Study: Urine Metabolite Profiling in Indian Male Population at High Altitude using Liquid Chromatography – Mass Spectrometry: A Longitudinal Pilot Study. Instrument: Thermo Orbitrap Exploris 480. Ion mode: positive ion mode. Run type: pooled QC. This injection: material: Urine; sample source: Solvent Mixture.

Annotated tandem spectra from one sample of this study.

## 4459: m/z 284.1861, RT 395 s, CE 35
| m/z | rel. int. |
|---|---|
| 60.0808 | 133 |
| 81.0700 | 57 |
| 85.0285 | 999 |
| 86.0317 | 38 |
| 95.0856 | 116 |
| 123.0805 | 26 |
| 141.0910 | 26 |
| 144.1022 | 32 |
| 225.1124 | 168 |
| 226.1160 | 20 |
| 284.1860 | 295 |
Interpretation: CAR 8:2, C15H25NO4, [M+H]+; acylcarnitine by its class-specific fragments. Double-bond position and branching are not determined.
Annotated peaks: 60.0808 = C3H10N+; 81.0700 = C6H9+; 85.0285 = C4H5O2+; 95.0856 = C7H11+; 225.1124 = C12H17O4+ (C3H9N lost); 284.1860 = precursor

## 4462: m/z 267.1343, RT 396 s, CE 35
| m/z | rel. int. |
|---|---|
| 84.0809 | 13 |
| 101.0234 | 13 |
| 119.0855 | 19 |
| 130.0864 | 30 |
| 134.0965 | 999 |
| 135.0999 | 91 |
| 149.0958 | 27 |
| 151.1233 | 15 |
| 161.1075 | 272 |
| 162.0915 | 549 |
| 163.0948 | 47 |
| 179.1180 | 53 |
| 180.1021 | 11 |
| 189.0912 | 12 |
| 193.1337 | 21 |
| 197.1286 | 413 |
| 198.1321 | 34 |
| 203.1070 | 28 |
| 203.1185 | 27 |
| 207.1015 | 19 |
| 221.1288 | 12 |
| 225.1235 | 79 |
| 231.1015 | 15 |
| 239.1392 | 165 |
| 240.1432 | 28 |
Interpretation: C13H19N2O4+; most likely C13H18N2O4 as [M+H]+. No structure assigned. Class: Carboxylic acids and derivatives.
Annotated peaks: 134.0965 = C9H12N+; 161.1075 = C10H13N2+; 162.0915 = C10H12NO+; 179.1180 = C10H15N2O+ (C3H4O3 lost); 197.1286 = C10H17N2O2+ (C3H2O2 lost); 225.1235 = C11H17N2O3+ (C2H2O lost); 239.1392 = C12H19N2O3+ (CO lost)
Ranked candidates for C13H18N2O4 [M+H]+: CC(=O)NC(CCCCn1cccc1C=O)C(=O)O (in silico), p=19%; none of these, p=81%

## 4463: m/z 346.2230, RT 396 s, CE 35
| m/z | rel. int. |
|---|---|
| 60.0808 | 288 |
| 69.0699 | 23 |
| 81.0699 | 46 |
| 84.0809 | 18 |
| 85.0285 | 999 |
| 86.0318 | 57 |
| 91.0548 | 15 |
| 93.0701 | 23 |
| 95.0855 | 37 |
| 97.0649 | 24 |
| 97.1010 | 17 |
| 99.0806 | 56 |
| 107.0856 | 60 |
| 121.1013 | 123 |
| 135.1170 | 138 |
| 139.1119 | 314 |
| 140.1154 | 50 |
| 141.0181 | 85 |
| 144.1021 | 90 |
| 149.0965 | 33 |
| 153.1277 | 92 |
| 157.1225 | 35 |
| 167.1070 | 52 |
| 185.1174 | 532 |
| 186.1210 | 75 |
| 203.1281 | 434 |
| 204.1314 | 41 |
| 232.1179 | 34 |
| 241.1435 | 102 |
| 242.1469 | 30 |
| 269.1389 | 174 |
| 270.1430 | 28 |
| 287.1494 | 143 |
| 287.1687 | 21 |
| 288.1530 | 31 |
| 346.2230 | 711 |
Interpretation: Fragments are those of a acylcarnitine. Mass fits CAR 10:1;O2, C17H31NO6, as [M+H]+. Only the carbons, unsaturation and extra oxygens of the chain are known.
Annotated peaks: 60.0808 = C3H10N+; 81.0699 = C6H9+; 85.0285 = C4H5O2+; 99.0806 = C6H11O+; 107.0856 = C8H11+; 121.1013 = C9H13+; 135.1170 = C10H15+; 139.1119 = C9H15O+; 141.0181 = C6H5O4+; 144.1021 = C7H14NO2+; 153.1277 = C10H17O+; 167.1070 = C10H15O2+; 185.1174 = C10H17O3+; 203.1281 = C10H19O4+; 241.1435 = C13H21O4+; 269.1389 = C14H21O5+ (C3H11NO lost); 287.1494 = C14H23O6+ (C3H9N lost); 346.2230 = precursor

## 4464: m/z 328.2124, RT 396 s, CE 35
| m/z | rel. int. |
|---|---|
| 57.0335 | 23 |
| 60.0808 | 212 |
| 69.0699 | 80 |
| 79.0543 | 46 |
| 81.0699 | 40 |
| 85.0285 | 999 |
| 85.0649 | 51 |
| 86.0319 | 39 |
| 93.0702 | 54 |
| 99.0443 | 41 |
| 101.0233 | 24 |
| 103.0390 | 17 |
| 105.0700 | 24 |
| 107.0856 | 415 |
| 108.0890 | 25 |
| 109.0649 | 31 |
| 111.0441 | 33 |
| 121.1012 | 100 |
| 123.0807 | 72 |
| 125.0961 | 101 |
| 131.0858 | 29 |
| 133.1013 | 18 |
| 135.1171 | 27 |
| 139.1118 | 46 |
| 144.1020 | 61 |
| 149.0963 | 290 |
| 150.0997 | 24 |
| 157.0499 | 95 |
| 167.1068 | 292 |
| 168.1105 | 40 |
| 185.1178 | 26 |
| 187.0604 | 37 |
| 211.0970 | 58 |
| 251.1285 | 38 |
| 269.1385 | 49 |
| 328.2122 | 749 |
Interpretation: CAR 10:2;O, C17H29NO5, [M+H]+; acylcarnitine by its class-specific fragments.
Annotated peaks: 60.0808 = C3H10N+; 69.0699 = C5H9+; 79.0543 = C6H7+; 81.0699 = C6H9+; 85.0285 = C4H5O2+; 85.0649 = C5H9O+; 93.0702 = C7H9+; 99.0443 = C5H7O2+; 107.0856 = C8H11+; 121.1012 = C9H13+; 123.0807 = C8H11O+; 125.0961 = C8H13O+; 139.1118 = C9H15O+; 144.1020 = C7H14NO2+; 149.0963 = C10H13O+; 157.0499 = C7H9O4+; 167.1068 = C10H15O2+; 211.0970 = C11H15O4+; 269.1385 = C14H21O5+ (C3H9N lost); 328.2122 = precursor

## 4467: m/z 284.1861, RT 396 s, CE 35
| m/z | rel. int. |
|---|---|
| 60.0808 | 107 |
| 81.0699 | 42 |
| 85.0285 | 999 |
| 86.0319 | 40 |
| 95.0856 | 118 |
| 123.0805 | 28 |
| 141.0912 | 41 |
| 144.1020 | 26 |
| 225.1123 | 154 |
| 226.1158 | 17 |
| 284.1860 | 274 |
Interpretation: Level 3: CAR 8:2 | C15H25NO4 | [M+H]+. The chain is known only by its carbons and double bonds.
Annotated peaks: 60.0808 = C3H10N+; 81.0699 = C6H9+; 85.0285 = C4H5O2+; 95.0856 = C7H11+; 141.0912 = C8H13O2+; 225.1123 = C12H17O4+ (C3H9N lost); 284.1860 = precursor

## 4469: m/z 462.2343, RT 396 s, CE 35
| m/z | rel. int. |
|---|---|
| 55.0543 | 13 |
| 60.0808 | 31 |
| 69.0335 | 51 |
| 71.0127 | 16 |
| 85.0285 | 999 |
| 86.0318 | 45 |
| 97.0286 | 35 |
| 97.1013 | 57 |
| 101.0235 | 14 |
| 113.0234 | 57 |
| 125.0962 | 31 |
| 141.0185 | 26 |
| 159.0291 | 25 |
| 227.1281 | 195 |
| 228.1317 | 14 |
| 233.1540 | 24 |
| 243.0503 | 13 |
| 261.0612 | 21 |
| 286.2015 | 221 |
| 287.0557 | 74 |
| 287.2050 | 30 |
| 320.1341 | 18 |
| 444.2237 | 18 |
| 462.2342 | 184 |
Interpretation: Ion formula C21H36NO10+; adduct and structure open. Class: Fatty Acyls.
Annotated peaks: 69.0335 = C4H5O+; 85.0285 = C4H5O2+; 97.1013 = C7H13+; 113.0234 = C5H5O3+; 227.1281 = C12H19O4+; 286.2015 = C15H28NO4+; 462.2342 = precursor

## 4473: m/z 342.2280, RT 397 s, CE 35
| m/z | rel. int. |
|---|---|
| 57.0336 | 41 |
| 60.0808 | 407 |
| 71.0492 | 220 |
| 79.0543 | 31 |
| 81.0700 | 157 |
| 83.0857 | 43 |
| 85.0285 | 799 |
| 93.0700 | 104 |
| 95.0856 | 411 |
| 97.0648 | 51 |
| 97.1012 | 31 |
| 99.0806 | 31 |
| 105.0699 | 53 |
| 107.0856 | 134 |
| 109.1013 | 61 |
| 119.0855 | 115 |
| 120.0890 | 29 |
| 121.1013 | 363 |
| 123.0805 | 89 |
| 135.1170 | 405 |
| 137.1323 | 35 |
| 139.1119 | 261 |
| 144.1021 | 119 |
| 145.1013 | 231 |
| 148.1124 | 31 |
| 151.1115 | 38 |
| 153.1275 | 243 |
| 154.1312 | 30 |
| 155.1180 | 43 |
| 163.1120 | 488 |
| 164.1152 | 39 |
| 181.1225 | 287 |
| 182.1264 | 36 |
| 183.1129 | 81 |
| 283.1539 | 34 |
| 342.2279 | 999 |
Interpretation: Level 3: CAR 11:2;O | C18H31NO5 | [M+H]+.
Annotated peaks: 57.0336 = C3H5O+; 60.0808 = C3H10N+; 71.0492 = C4H7O+; 81.0700 = C6H9+; 83.0857 = C6H11+; 85.0285 = C4H5O2+; 93.0700 = C7H9+; 95.0856 = C7H11+; 97.0648 = C6H9O+; 105.0699 = C8H9+; 107.0856 = C8H11+; 109.1013 = C8H13+; 119.0855 = C9H11+; 121.1013 = C9H13+; 123.0805 = C8H11O+; 135.1170 = C10H15+; 137.1323 = C10H17+; 139.1119 = C9H15O+; 144.1021 = C7H14NO2+; 145.1013 = C11H13+; 151.1115 = C10H15O+; 153.1275 = C10H17O+; 163.1120 = C11H15O+; 181.1225 = C11H17O2+; 283.1539 = C15H23O5+ (C3H9N lost); 342.2279 = precursor

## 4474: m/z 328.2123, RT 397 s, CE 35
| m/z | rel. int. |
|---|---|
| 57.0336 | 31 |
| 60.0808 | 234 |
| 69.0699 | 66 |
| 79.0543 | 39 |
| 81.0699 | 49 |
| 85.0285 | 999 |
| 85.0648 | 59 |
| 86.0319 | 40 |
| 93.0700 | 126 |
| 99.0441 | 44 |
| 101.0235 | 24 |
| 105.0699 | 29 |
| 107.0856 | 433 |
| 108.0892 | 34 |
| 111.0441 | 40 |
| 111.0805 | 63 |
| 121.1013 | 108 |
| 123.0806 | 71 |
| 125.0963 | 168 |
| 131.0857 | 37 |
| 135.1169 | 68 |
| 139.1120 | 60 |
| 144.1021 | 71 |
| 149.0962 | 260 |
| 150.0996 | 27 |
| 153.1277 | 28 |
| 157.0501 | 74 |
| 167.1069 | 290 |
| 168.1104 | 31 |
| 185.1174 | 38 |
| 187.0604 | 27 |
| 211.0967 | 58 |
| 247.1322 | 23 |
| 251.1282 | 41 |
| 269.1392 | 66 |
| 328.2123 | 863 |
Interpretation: Lipid: CAR 10:2;O (C17H29NO5, [M+H]+).
Annotated peaks: 60.0808 = C3H10N+; 69.0699 = C5H9+; 81.0699 = C6H9+; 85.0285 = C4H5O2+; 85.0648 = C5H9O+; 93.0700 = C7H9+; 99.0441 = C5H7O2+; 107.0856 = C8H11+; 111.0441 = C6H7O2+; 111.0805 = C7H11O+; 121.1013 = C9H13+; 123.0806 = C8H11O+; 125.0963 = C8H13O+; 135.1169 = C10H15+; 139.1120 = C9H15O+; 144.1021 = C7H14NO2+; 149.0962 = C10H13O+; 157.0501 = C7H9O4+; 167.1069 = C10H15O2+; 211.0967 = C11H15O4+; 251.1282 = C14H19O4+ (C3H11NO lost); 269.1392 = C14H21O5+ (C3H9N lost); 328.2123 = precursor

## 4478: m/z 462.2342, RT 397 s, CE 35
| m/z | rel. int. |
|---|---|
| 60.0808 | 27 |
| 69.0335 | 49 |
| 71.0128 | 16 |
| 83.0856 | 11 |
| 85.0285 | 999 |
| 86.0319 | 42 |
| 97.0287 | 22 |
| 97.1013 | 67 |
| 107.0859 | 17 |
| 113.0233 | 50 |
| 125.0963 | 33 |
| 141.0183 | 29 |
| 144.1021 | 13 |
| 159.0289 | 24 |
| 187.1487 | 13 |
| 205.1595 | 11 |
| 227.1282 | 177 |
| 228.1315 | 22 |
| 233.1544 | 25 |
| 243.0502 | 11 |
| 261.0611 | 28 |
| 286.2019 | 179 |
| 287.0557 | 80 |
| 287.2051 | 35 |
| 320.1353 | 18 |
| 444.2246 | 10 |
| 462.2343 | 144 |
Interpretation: Ion formula C21H36NO10+; adduct and structure open. Class: Fatty Acyls.
Annotated peaks: 69.0335 = C4H5O+; 85.0285 = C4H5O2+; 97.1013 = C7H13+; 113.0233 = C5H5O3+; 227.1282 = C12H19O4+; 286.2019 = C15H28NO4+; 462.2343 = precursor

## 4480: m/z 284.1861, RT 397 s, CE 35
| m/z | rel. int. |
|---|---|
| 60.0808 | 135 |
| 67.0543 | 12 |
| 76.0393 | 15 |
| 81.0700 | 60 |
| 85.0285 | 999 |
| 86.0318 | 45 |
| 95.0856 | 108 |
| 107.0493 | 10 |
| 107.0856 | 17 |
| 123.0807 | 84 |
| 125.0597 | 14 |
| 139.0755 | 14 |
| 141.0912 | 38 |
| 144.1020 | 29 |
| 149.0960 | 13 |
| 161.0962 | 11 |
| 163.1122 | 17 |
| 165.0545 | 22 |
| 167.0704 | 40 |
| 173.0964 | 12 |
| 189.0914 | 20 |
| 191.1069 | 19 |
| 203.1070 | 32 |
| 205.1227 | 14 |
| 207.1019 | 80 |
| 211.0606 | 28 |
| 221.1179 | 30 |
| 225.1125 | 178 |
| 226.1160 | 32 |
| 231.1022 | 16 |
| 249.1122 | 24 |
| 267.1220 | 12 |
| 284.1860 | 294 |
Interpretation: Lipid: CAR 8:2 (C15H25NO4, [M+H]+).
Annotated peaks: 60.0808 = C3H10N+; 81.0700 = C6H9+; 85.0285 = C4H5O2+; 95.0856 = C7H11+; 123.0807 = C8H11O+; 167.0704 = C9H11O3+; 207.1019 = C12H15O3+ (C3H11NO lost); 225.1125 = C12H17O4+ (C3H9N lost); 284.1860 = precursor

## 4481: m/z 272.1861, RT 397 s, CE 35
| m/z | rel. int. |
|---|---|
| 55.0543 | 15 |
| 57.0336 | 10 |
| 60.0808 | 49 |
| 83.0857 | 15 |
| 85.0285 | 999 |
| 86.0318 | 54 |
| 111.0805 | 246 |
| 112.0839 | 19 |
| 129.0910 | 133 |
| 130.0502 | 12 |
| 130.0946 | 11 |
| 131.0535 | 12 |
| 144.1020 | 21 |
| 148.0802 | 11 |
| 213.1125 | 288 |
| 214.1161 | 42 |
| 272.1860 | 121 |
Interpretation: [M+H]+ of CAR 7:1, C14H25NO4 (rule-based lipid annotation).
Annotated peaks: 60.0808 = C3H10N+; 85.0285 = C4H5O2+; 111.0805 = C7H11O+; 129.0910 = C7H13O2+; 213.1125 = C11H17O4+ (C3H9N lost); 272.1860 = precursor

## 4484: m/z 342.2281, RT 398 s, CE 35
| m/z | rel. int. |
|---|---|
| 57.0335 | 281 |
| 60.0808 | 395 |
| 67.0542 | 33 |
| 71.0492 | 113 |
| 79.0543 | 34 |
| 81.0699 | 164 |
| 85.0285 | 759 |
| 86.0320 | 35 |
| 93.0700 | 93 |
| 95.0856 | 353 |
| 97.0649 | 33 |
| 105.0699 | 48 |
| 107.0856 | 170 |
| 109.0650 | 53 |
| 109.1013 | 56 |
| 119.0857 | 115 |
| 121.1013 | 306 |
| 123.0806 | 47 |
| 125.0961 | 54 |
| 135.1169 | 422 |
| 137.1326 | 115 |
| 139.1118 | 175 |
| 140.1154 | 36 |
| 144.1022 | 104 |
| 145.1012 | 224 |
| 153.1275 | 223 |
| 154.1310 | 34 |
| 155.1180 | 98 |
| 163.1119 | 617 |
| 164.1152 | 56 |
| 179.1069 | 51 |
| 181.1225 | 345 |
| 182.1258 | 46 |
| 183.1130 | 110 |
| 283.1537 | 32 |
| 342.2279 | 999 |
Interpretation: Level 3: CAR 11:2;O | C18H31NO5 | [M+H]+. The places of the oxygens and of any double bond are not determined.
Annotated peaks: 57.0335 = C3H5O+; 60.0808 = C3H10N+; 67.0542 = C5H7+; 71.0492 = C4H7O+; 79.0543 = C6H7+; 81.0699 = C6H9+; 85.0285 = C4H5O2+; 93.0700 = C7H9+; 95.0856 = C7H11+; 97.0649 = C6H9O+; 105.0699 = C8H9+; 107.0856 = C8H11+; 109.0650 = C7H9O+; 109.1013 = C8H13+; 119.0857 = C9H11+; 121.1013 = C9H13+; 123.0806 = C8H11O+; 125.0961 = C8H13O+; 135.1169 = C10H15+; 137.1326 = C10H17+; 139.1118 = C9H15O+; 144.1022 = C7H14NO2+; 145.1012 = C11H13+; 153.1275 = C10H17O+; 163.1119 = C11H15O+; 179.1069 = C11H15O2+; 181.1225 = C11H17O2+; 283.1537 = C15H23O5+ (C3H9N lost); 342.2279 = precursor
